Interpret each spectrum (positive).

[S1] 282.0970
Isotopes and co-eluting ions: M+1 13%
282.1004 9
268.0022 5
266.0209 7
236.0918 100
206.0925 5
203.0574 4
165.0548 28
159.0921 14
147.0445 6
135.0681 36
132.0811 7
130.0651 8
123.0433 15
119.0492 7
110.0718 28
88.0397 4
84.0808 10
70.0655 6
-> Ion formula probably C13H16NO6+. Estimated probability 0.75. Retention time: 3.6 min. CE 32.
Annotated peaks: 70.0655 = C4H8N+ | 84.0808 = C5H10N+ | 88.0397 = C3H6NO2+ | 119.0492 = C8H7O+ | 123.0433 = C7H7O2+ | 130.0651 = C9H8N+ | 132.0811 = C9H10N+ | 135.0681 = C8H9NO+• | 147.0445 = C9H7O2+ | 165.0548 = C9H9O3+ | 236.0918 = C12H14NO4+ loss of CH2O2 | 282.1004 = precursor

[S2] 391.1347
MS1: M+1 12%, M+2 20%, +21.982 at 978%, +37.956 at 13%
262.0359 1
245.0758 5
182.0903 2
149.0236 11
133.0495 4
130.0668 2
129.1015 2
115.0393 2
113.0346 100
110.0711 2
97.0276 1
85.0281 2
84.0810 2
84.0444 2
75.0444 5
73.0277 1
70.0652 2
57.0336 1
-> Ion C15H23N2O10+, likely [M+H]+ of C15H22N2O10; structure open. Estimated probability 0.96. Retention time: 3.6 min. CE 32.
Annotated peaks: 75.0444 = C3H7O2+ | 113.0346 = C4H5N2O2+ | 149.0236 = C8H5O3+

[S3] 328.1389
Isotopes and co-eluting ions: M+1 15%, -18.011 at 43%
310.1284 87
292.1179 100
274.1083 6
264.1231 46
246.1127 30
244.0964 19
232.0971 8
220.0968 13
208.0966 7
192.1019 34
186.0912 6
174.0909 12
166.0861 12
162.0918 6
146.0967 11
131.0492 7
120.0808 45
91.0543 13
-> Ion C15H22NO7+, likely [M+H]+ of C15H21NO7; structure open. Estimated probability 0.99. Retention time: 3.6 min. CE 32.
Structure candidates for C15H21NO7 [M+H]+, most likely first: O=CC(NC(Cc1ccccc1)C(=O)O)C(O)C(O)C(O)CO 0.28 | NC(Cc1ccccc1)C(=O)OC(C=O)C(O)C(O)C(O)CO 0.03 | other 0.69
Annotated peaks: 91.0543 = C7H7+ | 120.0808 = C8H10N+ | 131.0492 = C9H7O+ | 146.0967 = C10H12N+ | 162.0918 = C10H12NO+ | 166.0861 = C9H12NO2+ | 174.0909 = C11H12NO+ | 186.0912 = C12H12NO+ | 192.1019 = C11H14NO2+ | 208.0966 = C11H14NO3+ | 220.0968 = C12H14NO3+ | 232.0971 = C13H14NO3+ loss of C2H8O4 | 244.0964 = C14H14NO3+ loss of CH8O4 | 246.1127 = C14H16NO3+ loss of CH6O4 | 264.1231 = C14H18NO4+ loss of CH2O2 + H2O | 274.1083 = C15H16NO4+ loss of 3 H2O | 292.1179 = C15H18NO5+ loss of 2 H2O | 310.1284 = C15H20NO6+ loss of H2O

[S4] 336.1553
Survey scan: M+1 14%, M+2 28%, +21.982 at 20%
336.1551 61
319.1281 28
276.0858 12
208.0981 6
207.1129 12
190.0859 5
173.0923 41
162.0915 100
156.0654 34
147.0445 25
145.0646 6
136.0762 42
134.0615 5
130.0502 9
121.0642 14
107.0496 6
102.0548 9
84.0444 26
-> Composition C16H22N3O5+; not identified further. Estimated probability 0.99. Retention time: 3.6 min. CE 32.
Annotated peaks: 84.0444 = C4H6NO+ | 102.0548 = C4H8NO2+ | 107.0496 = C7H7O+ | 121.0642 = C8H9O+ | 130.0502 = C5H8NO3+ | 136.0762 = C8H10NO+ | 145.0646 = C10H9O+ | 147.0445 = C9H7O2+ | 156.0654 = C7H10NO3+ | 162.0915 = C10H12NO+ | 173.0923 = C7H13N2O3+ | 190.0859 = C11H12NO2+ | 207.1129 = C11H15N2O2+ | 276.0858 = C14H14NO5+ loss of C2H8N2 | 319.1281 = C16H19N2O5+ loss of NH3 | 336.1551 = precursor

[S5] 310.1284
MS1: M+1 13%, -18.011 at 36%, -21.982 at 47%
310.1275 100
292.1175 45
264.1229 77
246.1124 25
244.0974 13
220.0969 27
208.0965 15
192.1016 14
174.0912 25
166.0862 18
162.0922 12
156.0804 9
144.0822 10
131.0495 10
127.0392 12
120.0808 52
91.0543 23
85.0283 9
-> Composition C15H20NO6+; not identified further. Estimated probability 1.00. Retention time: 3.6 min. CE 32.
Annotated peaks: 85.0283 = C4H5O2+ | 91.0543 = C7H7+ | 120.0808 = C8H10N+ | 127.0392 = C6H7O3+ | 131.0495 = C9H7O+ | 156.0804 = C11H10N+ | 162.0922 = C10H12NO+ | 166.0862 = C9H12NO2+ | 174.0912 = C11H12NO+ | 192.1016 = C11H14NO2+ | 208.0965 = C11H14NO3+ | 220.0969 = C12H14NO3+ loss of C3H6O3 | 244.0974 = C14H14NO3+ loss of CH6O3 | 246.1124 = C14H16NO3+ loss of CH2O2 + H2O | 264.1229 = C14H18NO4+ loss of CH2O2 | 292.1175 = C15H18NO5+ loss of H2O | 310.1275 = precursor

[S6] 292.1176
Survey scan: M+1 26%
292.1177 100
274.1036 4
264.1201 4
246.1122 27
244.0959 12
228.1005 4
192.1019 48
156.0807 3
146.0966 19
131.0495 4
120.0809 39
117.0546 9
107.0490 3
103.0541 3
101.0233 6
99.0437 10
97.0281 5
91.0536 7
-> Composition C15H18NO5+; not identified further. Estimated probability 0.98. Retention time: 3.6 min. CE 32.
Annotated peaks: 91.0536 = C7H7+ | 97.0281 = C5H5O2+ | 99.0437 = C5H7O2+ | 101.0233 = C4H5O3+ | 103.0541 = C8H7+ | 107.0490 = C7H7O+ | 117.0546 = C5H9O3+ | 120.0809 = C8H10N+ | 131.0495 = C9H7O+ | 146.0966 = C10H12N+ | 156.0807 = C11H10N+ | 192.1019 = C11H14NO2+ | 246.1122 = C14H16NO3+ loss of CH2O2 | 292.1177 = precursor

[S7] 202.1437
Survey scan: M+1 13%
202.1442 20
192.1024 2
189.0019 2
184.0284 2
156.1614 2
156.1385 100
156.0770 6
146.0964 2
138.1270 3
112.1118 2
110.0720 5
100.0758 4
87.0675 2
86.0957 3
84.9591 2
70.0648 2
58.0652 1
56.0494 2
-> Ion C10H20NO3+, likely [M+H]+ of C10H19NO3; structure open. Estimated probability 0.96. Retention time: 3.7 min. CE 32.
Structure candidates for C10H19NO3 [M+H]+, most likely first: CC(=O)C(C)NC(CC(C)C)C(=O)O (in silico) 0.08 | CCC(C)C(NC(C)C(C)=O)C(=O)O (in silico) 0.07 | other 0.85
Annotated peaks: 100.0758 = C5H10NO+ | 156.1385 = C9H18NO+ loss of CH2O2 | 202.1442 = precursor

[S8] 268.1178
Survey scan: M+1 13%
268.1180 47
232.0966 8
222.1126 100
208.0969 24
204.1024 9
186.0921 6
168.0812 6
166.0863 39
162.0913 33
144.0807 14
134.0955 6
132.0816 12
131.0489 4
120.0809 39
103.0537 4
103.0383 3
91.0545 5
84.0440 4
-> Ion C13H18NO5+, likely [M+H]+ of C13H17NO5; structure open. Estimated probability 0.94. Retention time: 3.7 min. CE 32.
Annotated peaks: 91.0545 = C7H7+ | 120.0809 = C8H10N+ | 132.0816 = C9H10N+ | 144.0807 = C10H10N+ | 162.0913 = C10H12NO+ | 166.0863 = C9H12NO2+ | 168.0812 = C12H10N+ | 186.0921 = C12H12NO+ loss of CH6O4 | 204.1024 = C12H14NO2+ loss of CH2O2 + H2O | 208.0969 = C11H14NO3+ loss of C2H4O2 | 222.1126 = C12H16NO3+ loss of CH2O2 | 232.0966 = C13H14NO3+ loss of 2 H2O | 268.1180 = precursor

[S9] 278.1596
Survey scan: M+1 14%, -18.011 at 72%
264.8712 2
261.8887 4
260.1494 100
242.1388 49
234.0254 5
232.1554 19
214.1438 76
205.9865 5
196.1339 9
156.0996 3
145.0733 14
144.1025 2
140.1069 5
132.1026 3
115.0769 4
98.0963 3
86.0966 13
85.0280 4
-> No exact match. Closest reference: a known compound, CC(C)CC(NC(C=O)C(O)C(O)C(O)CO)C(=O)O ([M+H]+ 294.1547), shifted by -15.9949 (-O). So [M+H]+ of C12H23NO6. The formula is firmer than the structure. Retention time: 3.7 min. CE 32.
Annotated peaks: 85.0280 = C4H5O2+ | 86.0966 = C5H12N+ | 132.1026 = C6H14NO2+ | 140.1069 = C8H14NO+ | 196.1339 = C11H18NO2+ loss of CH6O4 | 214.1438 = C11H20NO3+ loss of CH2O2 + H2O | 232.1554 = C11H22NO4+ loss of CH2O2 | 242.1388 = C12H20NO4+ loss of 2 H2O | 260.1494 = C12H22NO5+ loss of H2O

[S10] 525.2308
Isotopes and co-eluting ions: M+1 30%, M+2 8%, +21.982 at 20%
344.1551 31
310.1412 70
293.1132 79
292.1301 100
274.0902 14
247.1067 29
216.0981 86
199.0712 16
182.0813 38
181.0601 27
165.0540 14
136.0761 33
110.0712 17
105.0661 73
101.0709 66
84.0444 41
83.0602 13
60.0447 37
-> Ion C22H33N6O9+, likely [M+H]+ of C22H32N6O9; structure open. Class: Polypeptides. Estimated probability 0.98. Retention time: 3.7 min. CE 32.
Structure candidates for C22H32N6O9 [M+H]+, most likely first: NC(=O)CCC(NC(=O)C(N)CO)C(=O)NC(CCC(N)=O)C(=O)NC(Cc1ccc(O)cc1)C(=O)O (in silico) 0.21 | other 0.79
Annotated peaks: 60.0447 = C2H6NO+ | 83.0602 = C4H7N2+ | 84.0444 = C4H6NO+ | 101.0709 = C4H9N2O+ | 105.0661 = C3H9N2O2+ | 110.0712 = C5H8N3+ | 136.0761 = C8H10NO+ | 165.0540 = C9H9O3+ | 181.0601 = C8H9N2O3+ | 182.0813 = C9H12NO3+ | 199.0712 = C8H11N2O4+ | 216.0981 = C8H14N3O4+ | 247.1067 = C11H13N5O2+• | 274.0902 = C9H14N4O6+• | 292.1301 = C14H18N3O4+ | 293.1132 = C14H17N2O5+ | 310.1412 = C16H22O6+•

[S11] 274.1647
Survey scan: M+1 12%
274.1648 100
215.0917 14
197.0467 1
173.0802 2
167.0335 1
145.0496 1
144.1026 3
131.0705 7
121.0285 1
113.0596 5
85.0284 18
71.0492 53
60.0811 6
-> Ion C13H24NO5+, likely [M+H]+ of C13H23NO5; structure open. Estimated probability 0.72. Retention time: 3.7 min. CE 32.
Annotated peaks: 60.0811 = C3H10N+ | 71.0492 = C4H7O+ | 85.0284 = C4H5O2+ | 113.0596 = C6H9O2+ | 131.0705 = C6H11O3+ | 144.1026 = C7H14NO2+ | 215.0917 = C10H15O5+ loss of C3H9N | 274.1648 = precursor

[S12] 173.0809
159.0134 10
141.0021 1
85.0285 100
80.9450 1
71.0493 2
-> Composition C8H13O4+; not identified further. May be an in-source fragment. Estimated probability 0.94. Retention time: 3.7 min. CE 32.
Annotated peaks: 85.0285 = C4H5O2+ loss of C4H8O2

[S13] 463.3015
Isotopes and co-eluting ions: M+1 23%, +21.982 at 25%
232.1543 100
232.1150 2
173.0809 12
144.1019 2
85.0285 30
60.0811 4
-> Composition C22H43N2O8+; not identified further. Estimated probability 0.97. Retention time: 3.7 min. CE 32.
Annotated peaks: 85.0285 = C4H5O2+ | 173.0809 = C8H13O4+ | 232.1543 = C11H22NO4+

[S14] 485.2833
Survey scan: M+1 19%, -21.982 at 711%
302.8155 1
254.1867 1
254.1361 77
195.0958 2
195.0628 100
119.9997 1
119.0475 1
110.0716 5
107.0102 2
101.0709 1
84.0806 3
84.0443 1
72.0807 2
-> Composition C22H42N2NaO8+; not identified further. Class: Fatty Acyls. Estimated probability 0.97. Retention time: 3.8 min. CE 32.
Annotated peaks: 195.0628 = C8H12NaO4+ | 254.1361 = C11H21NNaO4+

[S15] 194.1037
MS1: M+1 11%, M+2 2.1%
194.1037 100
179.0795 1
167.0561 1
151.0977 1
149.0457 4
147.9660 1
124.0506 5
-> Ion C8H12N5O+, likely [M+H]+ of C8H11N5O; structure open. Estimated probability 0.99. Retention time: 3.8 min. CE 32.
Structure candidates for C8H11N5O [M+H]+, most likely first: 2-(dimethylamino)-3-methyl-7H-purin-6-one, CN(C)c1nc(=O)c2[nH]cnc2n1C 0.24 | CN(C)c1nc(O)c2c(ncn2C)n1 0.14 | 2-(dimethylamino)-9-methyl-1H-purin-6-one, CN(C)c1nc2c(ncn2C)c(=O)[nH]1 0.10 | other 0.52
Annotated peaks: 124.0506 = C5H6N3O+ loss of C3H6N2 | 149.0457 = C6H5N4O+ loss of C2H7N | 151.0977 = C7H11N4+ loss of HNCO | 179.0795 = C7H9N5O+• | 194.1037 = precursor

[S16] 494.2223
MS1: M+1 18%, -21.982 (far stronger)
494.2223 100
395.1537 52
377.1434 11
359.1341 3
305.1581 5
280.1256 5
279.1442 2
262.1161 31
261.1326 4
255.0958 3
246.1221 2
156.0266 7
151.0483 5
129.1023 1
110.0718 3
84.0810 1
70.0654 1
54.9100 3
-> Ion C20H33N5NaO8+, likely [M+Na]+ of C20H33N5O8; structure open. Estimated probability 0.97. Retention time: 3.8 min. CE 32.
Structure candidates for C20H33N5O8 [M+Na]+, most likely first: CC(C)C(NC(=O)C(CC(=O)O)NC(=O)C(CCCCN)NC(=O)C1CCC(=O)N1)C(=O)O (in silico) 0.13 | other 0.87
Annotated peaks: 110.0718 = C5H8N3+ | 151.0483 = C5H8N2NaO2+ | 156.0266 = C4H7NNaO4+ | 255.0958 = C9H16N2NaO5+ | 262.1161 = C11H17N3NaO3+ | 280.1256 = C8H18N5O6+ | 377.1434 = C15H22N4NaO6+ | 395.1537 = C15H24N4NaO7+ loss of C5H9NO | 494.2223 = precursor

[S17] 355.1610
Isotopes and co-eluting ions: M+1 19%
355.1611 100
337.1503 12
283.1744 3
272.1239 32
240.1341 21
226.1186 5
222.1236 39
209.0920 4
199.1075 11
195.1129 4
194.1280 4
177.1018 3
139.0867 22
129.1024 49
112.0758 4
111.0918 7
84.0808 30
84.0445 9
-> Composition C15H23N4O6+; not identified further. Estimated probability 0.95. Retention time: 3.9 min. CE 32.
Annotated peaks: 84.0445 = C4H6NO+ | 84.0808 = C5H10N+ | 111.0918 = C6H11N2+ | 112.0758 = C6H10NO+ | 129.1024 = C6H13N2O+ | 139.0867 = C7H11N2O+ | 177.1018 = C10H13N2O+ | 194.1280 = C10H16N3O+ | 195.1129 = C10H15N2O2+ | 199.1075 = C9H15N2O3+ | 209.0920 = C10H13N2O3+ | 222.1236 = C11H16N3O2+ | 226.1186 = C10H16N3O3+ | 240.1341 = C11H18N3O3+ | 272.1239 = C11H18N3O5+ loss of C4H5NO | 337.1503 = C15H21N4O5+ loss of H2O | 355.1611 = precursor

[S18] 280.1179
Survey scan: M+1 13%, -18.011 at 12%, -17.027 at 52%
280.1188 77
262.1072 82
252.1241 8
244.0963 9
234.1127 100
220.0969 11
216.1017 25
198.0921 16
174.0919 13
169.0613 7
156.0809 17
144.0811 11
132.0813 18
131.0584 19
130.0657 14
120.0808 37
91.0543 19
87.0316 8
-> Composition C14H18NO5+; not identified further. Class: Carboxylic acids and derivatives. Estimated probability 0.99. Retention time: 3.9 min. CE 32.
Annotated peaks: 91.0543 = C7H7+ | 120.0808 = C8H10N+ | 130.0657 = C9H8N+ | 132.0813 = C9H10N+ | 144.0811 = C10H10N+ | 156.0809 = C11H10N+ | 174.0919 = C11H12NO+ | 198.0921 = C13H12NO+ loss of CH6O4 | 216.1017 = C13H14NO2+ loss of CH2O2 + H2O | 220.0969 = C12H14NO3+ loss of C2H4O2 | 234.1127 = C13H16NO3+ loss of CH2O2 | 244.0963 = C14H14NO3+ loss of 2 H2O | 252.1241 = C13H18NO4+ loss of CO | 262.1072 = C14H16NO4+ loss of H2O | 280.1188 = precursor

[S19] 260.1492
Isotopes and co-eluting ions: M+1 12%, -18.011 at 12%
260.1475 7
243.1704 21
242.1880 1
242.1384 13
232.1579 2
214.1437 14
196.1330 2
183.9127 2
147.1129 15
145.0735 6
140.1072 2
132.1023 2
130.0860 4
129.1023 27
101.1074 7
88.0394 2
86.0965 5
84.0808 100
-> Ion C12H22NO5+, likely [M+H]+ of C12H21NO5; structure open. Estimated probability 0.92. Retention time: 3.9 min. CE 32.
Annotated peaks: 84.0808 = C5H10N+ | 86.0965 = C5H12N+ | 214.1437 = C11H20NO3+ loss of CH2O2 | 242.1384 = C12H20NO4+ loss of H2O | 260.1475 = precursor

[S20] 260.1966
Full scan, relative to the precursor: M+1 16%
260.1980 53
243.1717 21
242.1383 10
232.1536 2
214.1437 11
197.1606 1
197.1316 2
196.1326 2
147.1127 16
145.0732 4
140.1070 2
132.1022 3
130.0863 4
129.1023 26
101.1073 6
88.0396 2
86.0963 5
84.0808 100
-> Composition C12H26N3O3+; not identified further. Estimated probability 1.00. Retention time: 3.9 min. CE 32.
Annotated peaks: 84.0808 = C5H10N+ | 86.0963 = C5H12N+ | 101.1073 = C5H13N2+ | 129.1023 = C6H13N2O+ | 130.0863 = C6H12NO2+ | 147.1127 = C6H15N2O2+ | 214.1437 = C11H20NO3+ loss of CH6N2 | 260.1980 = precursor

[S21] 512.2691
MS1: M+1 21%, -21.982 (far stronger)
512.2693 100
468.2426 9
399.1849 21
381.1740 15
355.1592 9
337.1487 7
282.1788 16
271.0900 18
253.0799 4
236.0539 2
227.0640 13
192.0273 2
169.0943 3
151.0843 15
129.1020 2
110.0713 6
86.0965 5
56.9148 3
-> Ion C21H39N5NaO8+, likely [M+Na]+ of C21H39N5O8; structure open. Estimated probability 0.99. Retention time: 3.9 min. CE 32.
Annotated peaks: 86.0965 = C5H12N+ | 110.0713 = C5H8N3+ | 129.1020 = C6H13N2O+ | 151.0843 = C6H12N2NaO+ | 169.0943 = C6H14N2NaO2+ | 227.0640 = C7H12N2NaO5+ | 253.0799 = C9H14N2NaO5+ | 271.0900 = C9H16N2NaO6+ | 282.1788 = C12H25N3NaO3+ | 337.1487 = C13H22N4NaO5+ | 355.1592 = C13H24N4NaO6+ | 381.1740 = C15H26N4NaO6+ | 399.1849 = C15H28N4NaO7+ | 468.2426 = C19H35N5NaO7+ loss of C2H4O | 512.2693 = precursor

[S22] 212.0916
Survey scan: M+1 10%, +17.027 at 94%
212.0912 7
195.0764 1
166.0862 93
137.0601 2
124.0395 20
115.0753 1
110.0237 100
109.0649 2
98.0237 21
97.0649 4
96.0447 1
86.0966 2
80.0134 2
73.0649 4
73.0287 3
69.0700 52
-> Composition C10H14NO4+; not identified further. Estimated probability 1.00. Retention time: 3.9 min. CE 32.
Annotated peaks: 69.0700 = C5H9+ | 73.0649 = C4H9O+ | 98.0237 = C4H4NO2+ | 110.0237 = C5H4NO2+ | 124.0395 = C6H6NO2+ loss of C4H8O2 | 166.0862 = C9H12NO2+ loss of CH2O2 | 212.0912 = precursor

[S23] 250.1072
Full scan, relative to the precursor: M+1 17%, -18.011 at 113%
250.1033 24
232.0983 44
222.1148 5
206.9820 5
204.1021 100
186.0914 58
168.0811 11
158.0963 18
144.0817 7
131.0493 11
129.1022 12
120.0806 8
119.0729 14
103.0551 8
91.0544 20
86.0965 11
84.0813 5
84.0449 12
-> Composition C13H16NO4+; not identified further. Estimated probability 1.00. Retention time: 4.0 min. CE 32.
Structure candidates for C13H15NO4 [M+H]+, most likely first: 2-[(2-oxooxolan-3-yl)amino]-3-phenylpropanoic acid, O=C(O)C(Cc1ccccc1)NC1CCOC1=O 0.08 | 2-(4-hydroxy-2-oxopyrrolidin-1-yl)-3-phenylpropanoic acid, O=C(O)C(Cc1ccccc1)N1CC(O)CC1=O 0.03 | other 0.89
Annotated peaks: 84.0449 = C4H6NO+ | 84.0813 = C5H10N+ | 86.0965 = C5H12N+ | 91.0544 = C7H7+ | 103.0551 = C8H7+ | 119.0729 = C8H9N+• | 120.0806 = C8H10N+ | 131.0493 = C9H7O+ | 144.0817 = C10H10N+ | 158.0963 = C11H12N+ loss of C2H4O4 | 168.0811 = C12H10N+ loss of CH6O4 | 186.0914 = C12H12NO+ loss of CH2O2 + H2O | 204.1021 = C12H14NO2+ loss of CH2O2

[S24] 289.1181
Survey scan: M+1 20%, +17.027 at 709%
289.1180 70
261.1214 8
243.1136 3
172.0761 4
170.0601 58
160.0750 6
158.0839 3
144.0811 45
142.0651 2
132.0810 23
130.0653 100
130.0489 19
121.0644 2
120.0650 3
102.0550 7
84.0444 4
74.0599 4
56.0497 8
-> Ion formula probably C15H17N2O4+. Estimated probability 0.81. Retention time: 4.0 min. CE 32.
Annotated peaks: 56.0497 = C3H6N+ | 102.0550 = C4H8NO2+ | 130.0653 = C9H8N+ | 132.0810 = C9H10N+ | 144.0811 = C10H10N+ | 160.0750 = C10H10NO+ | 170.0601 = C11H8NO+ | 289.1180 = precursor

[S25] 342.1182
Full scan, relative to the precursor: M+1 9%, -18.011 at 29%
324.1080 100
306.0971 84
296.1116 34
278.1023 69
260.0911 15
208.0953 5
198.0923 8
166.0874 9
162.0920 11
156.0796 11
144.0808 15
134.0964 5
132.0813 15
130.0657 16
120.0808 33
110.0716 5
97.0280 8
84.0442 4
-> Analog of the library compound (O=CC(NC(Cc1ccccc1)C(=O)O)C(O)C(O)C(O)CO); mass difference +13.9793, +O -H2. That gives C15H19NO8 ([M+H]+). Probably CH2 oxidized to a carbonyl; the site is not known. The link is tentative. Retention time: 4.0 min. CE 32.
Annotated peaks: 97.0280 = C5H5O2+ | 120.0808 = C8H10N+ | 130.0657 = C9H8N+ | 132.0813 = C9H10N+ | 144.0808 = C10H10N+ | 162.0920 = C10H12NO+ | 198.0923 = C13H12NO+ | 260.0911 = C14H14NO4+ loss of CH6O4 | 278.1023 = C14H16NO5+ loss of CH2O2 + H2O | 306.0971 = C15H16NO6+ loss of 2 H2O | 324.1080 = C15H18NO7+ loss of H2O

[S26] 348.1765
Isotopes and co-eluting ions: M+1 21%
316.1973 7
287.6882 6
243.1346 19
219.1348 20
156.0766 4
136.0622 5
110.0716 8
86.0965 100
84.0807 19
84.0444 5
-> Ion C14H26N3O7+, likely [M+H]+ of C14H25N3O7; structure open. Estimated probability 0.99. Retention time: 4.0 min. CE 32.
Structure candidates for C14H25N3O7 [M+H]+, most likely first: CC(C)CC(NC(=O)CCC(N)C(=O)O)C(=O)NC(CO)C(=O)O 0.14 | other 0.86
Annotated peaks: 84.0444 = C4H6NO+ | 84.0807 = C5H10N+ | 86.0965 = C5H12N+ | 110.0716 = C5H8N3+ | 156.0766 = C6H10N3O2+ | 219.1348 = C9H19N2O4+ | 243.1346 = C11H19N2O4+

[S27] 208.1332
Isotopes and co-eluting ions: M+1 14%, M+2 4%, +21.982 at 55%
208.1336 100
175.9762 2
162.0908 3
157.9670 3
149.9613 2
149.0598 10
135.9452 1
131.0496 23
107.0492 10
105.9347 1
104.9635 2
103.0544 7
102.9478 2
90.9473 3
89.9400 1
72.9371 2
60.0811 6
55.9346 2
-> Composition C12H18NO2+; not identified further. Estimated probability 1.00. Retention time: 4.0 min. CE 32.
Structure candidates for C12H17NO2 [M+H]+, most likely first: Phenylalanine betaine, C[N+](C)(C)C(Cc1ccccc1)C(=O)[O-] 0.13 | other 0.87
Annotated peaks: 60.0811 = C3H10N+ | 103.0544 = C8H7+ | 107.0492 = C7H7O+ | 131.0496 = C9H7O+ loss of C3H11NO | 149.0598 = C9H9O2+ loss of C3H9N | 162.0908 = C10H12NO+ loss of C2H6O | 208.1336 = precursor

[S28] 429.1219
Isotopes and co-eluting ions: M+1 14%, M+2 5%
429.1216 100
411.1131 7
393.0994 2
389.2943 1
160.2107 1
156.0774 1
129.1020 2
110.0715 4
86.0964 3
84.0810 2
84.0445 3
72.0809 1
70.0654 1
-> Level 4: C18H15F2N8O3+. Retention time: 4.0 min. CE 32.
Annotated peaks: 70.0654 = C4H8N+ | 72.0809 = C4H10N+ | 84.0445 = C4H6NO+ | 84.0810 = C5H10N+ | 393.0994 = C18H12FN7O3+• | 411.1131 = C18H13F2N8O2+ loss of H2O | 429.1216 = precursor

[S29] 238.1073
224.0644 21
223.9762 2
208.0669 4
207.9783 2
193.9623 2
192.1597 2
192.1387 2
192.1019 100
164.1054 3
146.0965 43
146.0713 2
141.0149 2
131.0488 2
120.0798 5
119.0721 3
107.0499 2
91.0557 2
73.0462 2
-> [M+H]+ of C12H15NO4; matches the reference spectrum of c1ccc(CC(NC(C)C(=O)O)C(=O)O)cc1. Retention time: 4.0 min. CE 32.
Annotated peaks: 107.0499 = C7H7O+ | 131.0488 = C9H7O+ | 146.0965 = C10H12N+ loss of C2H4O4 | 192.1019 = C11H14NO2+ loss of CH2O2

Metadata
Species: Homo sapiens
Mass spectrometer: Thermo Q Exactive HF-X Orbitrap
Run details: clinical group: normal semen quality; birth outcome: Live birth; material: seminal plasma; chromatography: Reversed phase; Acquity UPLC HSS T3 C18 (100 x 2.1mm, 1.8um); seminal quality: NSQ
Dataset: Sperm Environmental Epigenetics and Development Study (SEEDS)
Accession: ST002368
